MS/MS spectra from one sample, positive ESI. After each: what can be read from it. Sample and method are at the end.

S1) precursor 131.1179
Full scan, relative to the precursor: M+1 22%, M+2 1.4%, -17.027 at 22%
131.1178 20 C6H15N2O+ (precursor)
116.0982 11
115.0948 24
114.0915 100 C6H12NO+ (loss of NH3)
72.0814 48 C4H10N+ (loss of C2H5NO)
72.0451 16 C3H6NO+ (loss of C3H9N)
Putatively N-acetylputrescine (C6H14N2O, [M+H]+): CC(=O)NCCCCN. RT 757 s. Energy setting: 30.

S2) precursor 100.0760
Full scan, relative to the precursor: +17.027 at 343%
100.0760 100 C5H10NO+ (precursor)
82.0657 2 C5H8N+ (loss of H2O)
73.0484 1
72.0814 1 C4H10N+ (loss of CO)
72.0451 9 C3H6NO+ (loss of C2H4)
58.0660 6 C3H8N+ (loss of C2H2O)
56.0503 3 C3H6N+ (loss of C2H4O)
55.0551 1 C4H7+ (loss of CH3NO)
Composition C5H10NO+; not identified further. RT 760 s. Energy setting: 30.

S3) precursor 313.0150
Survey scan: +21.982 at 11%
223.0202 4 C6H11N2O3S2+ (loss of C2H2O4)
212.0947 34
205.9572 10 C5H4NO4S2+
191.9958 32 C5H6NO5S+
177.9989 14
161.9675 9
153.9990 7
151.9833 16
149.0095 6
148.0061 100 C4H6NO3S+
122.0271 14 C3H8NO2S+
120.0115 82 C3H6NO2S+
117.9958 8 C3H4NO2S+
102.0011 15 C3H4NOS+
91.0547 7 C7H7+
74.0066 73 C2H4NS+
C8H13N2O7S2+; most likely C8H12N2O7S2 as [M+H]+. No structure assigned. Class: Carboxylic acids and derivatives. RT 765 s. Energy setting: 30.
Candidates for C8H12N2O7S2 [M+H]+, with the chance of each: NC(CSSCC(NC(=O)C(=O)O)C(=O)O)C(=O)O, p=0.46; NC(CSSCC(N)C(=O)OC(=O)O)C(=O)OC=O, p=0.05; not listed, p=0.49

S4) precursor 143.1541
143.1541 10 C8H19N2+ (precursor)
141.1021 6
123.0553 7
120.0238 6
101.1156 7
100.1124 100 C6H14N+ (loss of C2H5N)
98.0968 11 C6H12N+ (loss of C2H7N)
98.0605 4
86.0969 5 C5H12N+ (loss of C3H7N)
85.0653 11
84.0813 8 C5H10N+ (loss of C3H9N)
72.0815 65 C4H10N+ (loss of C4H9N)
70.0659 8 C4H8N+ (loss of C4H11N)
60.0453 5
55.0552 4 C4H7+ (loss of C4H12N2)
Composition C8H19N2+; not identified further. RT 765 s. Energy setting: 30.

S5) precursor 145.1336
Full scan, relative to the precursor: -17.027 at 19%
145.1334 4 C7H17N2O+ (precursor)
130.1137 5
129.1386 19
128.1070 13 C7H14NO+ (loss of NH3)
112.1123 21
100.1124 36 C6H14N+ (loss of CH3NO)
100.0219 18
84.0814 5 C5H10N+ (loss of C2H7NO)
75.0924 8 C3H11N2+ (loss of C4H6O)
72.0815 100 C4H10N+ (loss of C3H7NO)
58.0660 7 C3H8N+ (loss of C4H9NO)
C7H17N2O+; most likely C7H16N2O as [M+H]+. No structure assigned. RT 773 s. Energy setting: 30.
Candidates for C7H16N2O [M+H]+, with the chance of each: N-(4-aminobutyl)propanamide, CCC(=O)NCCCCN (in silico), p=0.17; not listed, p=0.83

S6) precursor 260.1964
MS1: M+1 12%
260.1967 13 C12H26N3O3+ (precursor)
241.0638 5
195.0587 4
172.1524 6
171.1490 40 C9H19N2O+ (loss of C3H7NO2)
155.0815 5
145.1051 7
144.1019 100 C7H14NO2+
136.0756 18 C8H10NO+
107.0494 6 C7H7O+
100.0761 45 C5H10NO+
84.0813 26 C5H10N+
72.0815 10 C4H10N+
70.0659 27 C4H8N+
C12H26N3O3+; most likely C12H25N3O3 as [M+H]+. No structure assigned. RT 774 s. Energy setting: 30.
Candidates for C12H25N3O3 [M+H]+, with the chance of each: CC(=O)NCCCNCCCCNCCC(=O)O (in silico), p=0.22; not listed, p=0.78

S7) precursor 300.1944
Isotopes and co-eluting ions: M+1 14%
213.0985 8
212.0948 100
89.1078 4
No confident match or formula. RT 777 s. Energy setting: 30.

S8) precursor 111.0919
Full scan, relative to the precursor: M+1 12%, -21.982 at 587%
111.0919 100 C6H11N2+ (precursor)
109.1013 1
109.0763 14
109.0651 3
97.0765 5 C5H9N2+ (loss of CH2)
95.0608 7 C5H7N2+ (loss of CH4)
95.0495 1
94.0655 2 C6H8N+ (loss of NH3)
93.0703 4
84.0813 3 C5H10N+ (loss of HCN)
83.0861 2
83.0610 4 C4H7N2+ (loss of C2H4)
82.0657 3 C5H8N+ (loss of CH3N)
81.0705 5
79.0548 2
74.0873 1
70.0659 20 C4H8N+ (loss of C2H3N)
69.0706 2 C5H9+ (loss of CH2N2)
69.0342 1
68.0502 1 C4H6N+ (loss of C2H5N)
67.0550 3 C5H7+ (loss of CH4N2)
55.0551 3 C4H7+ (loss of C2H4N2)
Composition C6H11N2+; not identified further. RT 782 s. Energy setting: 30.

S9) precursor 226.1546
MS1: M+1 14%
226.1546 72 C11H20N3O2+ (precursor)
224.1279 15
210.1318 13
209.1282 100 C11H17N2O2+ (loss of NH3)
207.1126 7
181.1332 5 C10H17N2O+ (loss of CH3NO)
169.0855 7
167.9366 16
165.0545 8
154.9287 5
129.1386 12 C7H17N2+ (loss of C4H3NO2)
125.0710 9 C6H9N2O+
123.0805 14 C8H11O+
112.1123 10 C7H14N+
109.0650 6 C7H9O+
99.0920 15 C5H11N2+
84.0813 9 C5H10N+
72.0815 4 C4H10N+
70.0658 7 C4H8N+
C11H20N3O2+; most likely C11H19N3O2 as [M+H]+. No structure assigned. RT 786 s. Energy setting: 30.

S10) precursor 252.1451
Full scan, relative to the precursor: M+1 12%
252.1450 100 C11H18N5O2+ (precursor)
241.9872 36
235.1185 21 C11H15N4O2+ (loss of NH3)
223.9762 3
210.1232 17 C10H16N3O2+ (loss of CH2N2)
207.1491 8 C10H17N5+•
205.0901 3
194.1003 4
193.0970 68 C10H13N2O2+ (loss of CH5N3)
165.1021 26 C9H13N2O+ (loss of C2H5N3O)
132.1018 3 C6H14NO2+
130.0862 32 C6H12NO2+
129.1021 3 C6H13N2O+
123.0918 7 C7H11N2+
117.1038 11
115.0867 4 C5H11N2O+
110.0714 9 C5H8N3+
104.1072 4 C5H14NO+
86.0969 4 C5H12N+
84.0814 56 C5H10N+
76.0948 3
74.0792 7
72.0814 8 C4H10N+
70.0658 9 C4H8N+
60.0565 40
55.0187 15 C3H3O+
C11H18N5O2+ fits the precursor and fragments; [M+H]+ of C11H17N5O2. Structure not assigned. RT 786 s. Energy setting: 30.

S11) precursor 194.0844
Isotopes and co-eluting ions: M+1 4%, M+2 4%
194.0845 100 C7H16NO3S+ (precursor)
167.0703 4
147.0804 2
146.0269 5 C5H8NO2S+ (loss of C2H8O)
135.0440 3
123.0112 17 C3H7O3S+ (loss of C4H9N)
72.0815 53 C4H10N+
71.0737 3
Composition C7H16NO3S+; not identified further. RT 788 s. Energy setting: 30.
Candidates, with the chance of each: C=C[N+](C)(C)CCCS(=O)(=O)O as [M]+ (in silico), p=0.15; 3-[2-hydroxypropyl(methyl)amino]propane-1-sulfonic acid, CC(O)CN(C)CCCS(=O)(=O)O as [M+H-H2O]+, p=0.08; C[N+](C)(CCO)CCCS(=O)(=O)[O-] as [M+H-H2O]+, p=0.06; not listed, p=0.71

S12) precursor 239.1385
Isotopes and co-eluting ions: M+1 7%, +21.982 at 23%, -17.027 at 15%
239.1386 85 C12H19N2O3+ (precursor)
221.1281 21 C12H17N2O2+ (loss of H2O)
212.1277 13 C11H18NO3+ (loss of HCN)
195.1125 5 C10H15N2O2+ (loss of C2H4O)
194.1368 14
193.1333 100 C11H17N2O+ (loss of CH2O2)
176.1067 8 C11H14NO+ (loss of CH5NO2)
165.1384 5 C10H17N2+ (loss of C2H2O3)
164.1067 6 C10H14NO+ (loss of C2H5NO2)
151.9833 16
130.0863 15 C6H12NO2+
122.9393 11
122.0270 5
120.0113 12
109.0762 19 C6H9N2+
108.0810 6 C7H10N+
84.0813 38 C5H10N+
73.0290 9 C3H5O2+
72.0815 9 C4H10N+
70.0658 5 C4H8N+
56.0504 15 C3H6N+
Composition C12H19N2O3+; not identified further. RT 793 s. Energy setting: 30.

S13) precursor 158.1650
158.1647 17 C8H20N3+ (precursor)
156.1494 18
142.1223 6
142.0866 8
141.0003 94
132.0806 7
116.1071 11
116.0982 8
115.1230 16 C6H15N2+ (loss of C2H5N)
114.0915 17
113.1075 45 C6H13N2+ (loss of C2H7N)
112.1122 9 C7H14N+ (loss of CH6N2)
112.0758 8
105.0449 47
98.0968 27 C6H12N+ (loss of C2H8N2)
96.0812 6
95.0495 66
89.1078 65 C4H13N2+ (loss of C4H7N)
87.0832 13
86.0969 7 C5H12N+ (loss of C3H8N2)
85.0765 26 C4H9N2+ (loss of C4H11N)
84.0813 38 C5H10N+ (loss of C3H10N2)
81.0340 6
73.0847 6
72.0815 100 C4H10N+ (loss of C4H10N2)
70.0658 40 C4H8N+ (loss of C4H12N2)
58.0659 7 C3H8N+
53.0395 54 C4H5+
Composition C8H20N3+; not identified further. RT 793 s. Energy setting: 30.

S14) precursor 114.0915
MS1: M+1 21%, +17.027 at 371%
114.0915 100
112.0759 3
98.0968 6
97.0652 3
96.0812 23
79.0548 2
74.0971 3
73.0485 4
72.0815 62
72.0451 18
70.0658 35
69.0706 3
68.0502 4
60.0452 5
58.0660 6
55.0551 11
Unknown. RT 798 s. Energy setting: 30.

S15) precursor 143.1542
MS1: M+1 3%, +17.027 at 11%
143.1541 11 C8H19N2+ (precursor)
126.0913 8
123.0553 11
120.0238 9
117.0700 48
100.1124 100 C6H14N+ (loss of C2H5N)
98.0967 9 C6H12N+ (loss of C2H7N)
98.0604 9
86.0969 6 C5H12N+ (loss of C3H7N)
85.0652 13
84.0450 4
72.0815 60 C4H10N+ (loss of C4H9N)
70.0658 7 C4H8N+ (loss of C4H11N)
60.0452 7
55.0551 6 C4H7+ (loss of C4H12N2)
Composition C8H19N2+; not identified further. RT 799 s. Energy setting: 30.

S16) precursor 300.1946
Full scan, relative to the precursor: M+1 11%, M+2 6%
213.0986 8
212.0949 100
No confident match or formula. RT 800 s. Energy setting: 30.

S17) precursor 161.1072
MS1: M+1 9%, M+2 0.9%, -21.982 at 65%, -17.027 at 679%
145.0840 12
144.0807 100 C10H10N+ (loss of NH3)
91.1145 4
72.0815 5 C4H10N+ (loss of C6H3N)
C10H13N2+; most likely C10H12N2 as [M+H]+. No structure assigned. RT 803 s. Energy setting: 30.
Candidates for C10H12N2 [M+H]+, with the chance of each: Tryptamine, NCCc1c[nH]c2ccccc12, p=0.45; not listed, p=0.55

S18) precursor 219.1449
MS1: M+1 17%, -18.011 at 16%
219.1450 100 C8H19N4O3+ (precursor)
217.1544 15
217.0990 3
202.1371 2
202.1181 10 C8H16N3O3+ (loss of NH3)
202.1068 3
201.1342 7 C8H17N4O2+ (loss of H2O)
201.1020 21
160.0967 59 C7H14NO3+ (loss of CH5N3)
158.0922 13 C6H12N3O2+ (loss of C2H7NO)
143.9998 4
141.0004 11
130.0975 13 C5H12N3O+ (loss of C3H7NO2)
130.0861 20 C6H12NO2+ (loss of C2H7N3O)
116.1070 23 C6H14NO+
114.1028 13 C5H12N3+
114.0915 33 C6H12NO+
112.0871 12 C5H10N3+
98.0968 8 C6H12N+
95.0494 4 C6H7O+
88.0762 3 C4H10NO+
84.0813 21 C5H10N+
72.0815 46 C4H10N+
70.0658 17 C4H8N+
60.0565 48
57.0706 4 C4H9+
55.0187 9 C3H3O+
C8H19N4O3+; most likely C8H18N4O3 as [M+H]+. No structure assigned. Class: Carboxylic acids and derivatives. RT 809 s. Energy setting: 30.
Candidates for C8H18N4O3 [M+H]+, with the chance of each: NC(N)=NCCCC(NCCO)C(=O)O, p=0.31; CC(O)NC(CCCN=C(N)N)C(=O)O (in silico), p=0.03; not listed, p=0.66

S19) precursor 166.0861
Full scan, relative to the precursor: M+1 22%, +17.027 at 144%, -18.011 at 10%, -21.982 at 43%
166.0862 21 C9H12NO2+ (precursor)
164.1279 22
150.0550 13 C8H8NO2+ (loss of CH4)
149.0595 10 C9H9O2+ (loss of NH3)
147.0802 9
140.0340 12
137.0959 10
125.1073 16
125.0823 6
125.0596 6 C7H9O2+ (loss of C2H3N)
124.0871 11
123.1168 7
123.0804 7 C8H11O+ (loss of HNCO)
123.0440 7 C7H7O2+ (loss of C2H5N)
122.0964 6 C8H12N+ (loss of CO2)
121.1012 5
121.0842 8
120.0808 100 C8H10N+ (loss of CH2O2)
119.0856 14
119.0717 9
95.0494 6 C6H7O+ (loss of C3H5NO)
C9H12NO2+; most likely C9H11NO2 as [M+H]+. No structure assigned. RT 810 s. Energy setting: 30.
Candidates for C9H11NO2 [M+H]+, with the chance of each: Phenylalanine, NC(Cc1ccccc1)C(=O)O, p=0.17; not listed, p=0.83

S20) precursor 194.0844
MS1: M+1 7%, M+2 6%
194.0844 100 C7H16NO3S+ (precursor)
167.0702 3
146.0269 3 C5H8NO2S+ (loss of C2H8O)
135.0441 3
123.0111 17 C3H7O3S+ (loss of C4H9N)
116.0707 3 C5H10NO2+ (loss of C2H6OS)
72.0815 53 C4H10N+
71.0736 2
70.0658 4 C4H8N+
Composition C7H16NO3S+; not identified further. RT 811 s. Energy setting: 30.
Candidates, with the chance of each: C=C[N+](C)(C)CCCS(=O)(=O)O as [M]+ (in silico), p=0.15; 3-[2-hydroxypropyl(methyl)amino]propane-1-sulfonic acid, CC(O)CN(C)CCCS(=O)(=O)O as [M+H-H2O]+, p=0.08; C[N+](C)(CCO)CCCS(=O)(=O)[O-] as [M+H-H2O]+, p=0.06; not listed, p=0.71

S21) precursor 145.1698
143.0728 5
129.1386 22 C7H17N2+ (loss of CH4)
128.1069 4
117.0700 11
112.1123 22
100.1124 25 C6H14N+ (loss of C2H7N)
100.0219 13
75.0923 10 C3H11N2+ (loss of C5H10)
72.0815 100 C4H10N+ (loss of C4H11N)
58.0660 7 C3H8N+ (loss of C5H13N)
Composition C8H21N2+; not identified further. RT 815 s. Energy setting: 30.

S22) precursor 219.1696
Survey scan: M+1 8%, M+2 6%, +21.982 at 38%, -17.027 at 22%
219.1704 100 C10H23N2O3+ (precursor)
201.1594 3 C10H21N2O2+ (loss of H2O)
201.1021 13
174.1490 13 C9H20NO2+ (loss of CH3NO)
160.0962 9 C7H14NO3+ (loss of C3H9N)
156.1378 7 C9H18NO+ (loss of CH5NO2)
140.9997 8
130.0862 80 C6H12NO2+ (loss of C4H11NO)
129.1019 6 C6H13N2O+ (loss of C4H10O2)
114.0912 7 C6H12NO+
90.0917 15 C4H12NO+
84.0813 66 C5H10N+
72.0815 25 C4H10N+
60.0563 4
57.0706 8 C4H9+
C10H23N2O3+; most likely C10H22N2O3 as [M+H]+. No structure assigned. Class: Carboxylic acids and derivatives. RT 823 s. Energy setting: 30.
Candidates for C10H22N2O3 [M+H]+, with the chance of each: CCC(O)CNCCCCC(N)C(=O)O (in silico), p=0.05; CC(O)C(C)NCCCCC(N)C(=O)O (in silico), p=0.04; NC(CCCCNCCCCO)C(=O)O (in silico), p=0.03; not listed, p=0.88

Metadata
Organism: Mus musculus gut microbiota
Instrument: Thermo Q Exactive Orbitrap
Dose: 4 g/L
Material: culture medium of fecal microbiota
Time: 24 h
Method: HILIC positive mode
Treatment: 13C-inulin
Sample: chromatography: HILIC; SeQuant ZIC-HILIC (150 x 2.1mm, 5um)
Data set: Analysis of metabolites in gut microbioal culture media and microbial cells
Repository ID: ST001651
